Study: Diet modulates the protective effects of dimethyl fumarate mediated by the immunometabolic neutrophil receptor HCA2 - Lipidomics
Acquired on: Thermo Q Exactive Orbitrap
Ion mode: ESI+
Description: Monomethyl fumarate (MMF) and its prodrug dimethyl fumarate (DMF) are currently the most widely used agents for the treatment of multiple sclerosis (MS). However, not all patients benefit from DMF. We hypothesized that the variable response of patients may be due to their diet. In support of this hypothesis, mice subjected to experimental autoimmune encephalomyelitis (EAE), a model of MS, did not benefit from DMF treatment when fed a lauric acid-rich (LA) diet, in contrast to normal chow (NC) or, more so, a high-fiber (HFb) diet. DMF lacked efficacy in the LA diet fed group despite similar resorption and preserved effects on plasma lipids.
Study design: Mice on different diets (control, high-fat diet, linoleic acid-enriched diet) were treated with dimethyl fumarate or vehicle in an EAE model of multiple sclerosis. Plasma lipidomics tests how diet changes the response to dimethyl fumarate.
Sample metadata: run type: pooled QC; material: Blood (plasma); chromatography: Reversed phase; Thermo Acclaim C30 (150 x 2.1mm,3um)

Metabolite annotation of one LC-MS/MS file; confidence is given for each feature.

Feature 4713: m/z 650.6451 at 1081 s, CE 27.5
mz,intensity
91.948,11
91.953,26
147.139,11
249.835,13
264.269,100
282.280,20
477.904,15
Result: ceramide; Cer 18:1;O2/24:0; C42H83NO3; [M+H]+. Double-bond positions are not determined.
Annotated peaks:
- m/z 147.139 C8H19O2+
- m/z 264.269 C18H34N+
- m/z 282.280 C18H36NO+

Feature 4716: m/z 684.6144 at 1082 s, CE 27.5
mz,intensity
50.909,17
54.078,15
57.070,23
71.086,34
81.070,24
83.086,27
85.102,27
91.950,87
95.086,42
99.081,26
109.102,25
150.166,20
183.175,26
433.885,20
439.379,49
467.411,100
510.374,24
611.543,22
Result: triacylglycerol; TG 38:0; C41H78O6; [M+NH4]+.
Annotated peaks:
- m/z 57.070 C4H9+
- m/z 71.086 C5H11+
- m/z 81.070 C6H9+
- m/z 83.086 C6H11+
- m/z 85.102 C6H13+
- m/z 95.086 C7H11+
- m/z 99.081 C6H11O+
- m/z 109.102 C8H13+
- m/z 183.175 C12H23O+
- m/z 439.379 C27H51O4+
- m/z 467.411 C29H55O4+

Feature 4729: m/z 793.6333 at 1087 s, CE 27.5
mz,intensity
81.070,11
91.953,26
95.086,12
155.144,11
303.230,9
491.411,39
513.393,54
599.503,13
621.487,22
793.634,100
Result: Likely formula C49H86O6 ([M+Na]+, ion C49H86NaO6+). Class: Glycerolipids. Estimated probability 0.93.
Annotated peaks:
- m/z 81.070 C6H9+
- m/z 95.086 C7H11+
- m/z 155.144 C10H19O+
- m/z 303.230 C18H32NaO2+
- m/z 621.487 C39H66NaO4+
- m/z 793.634 precursor
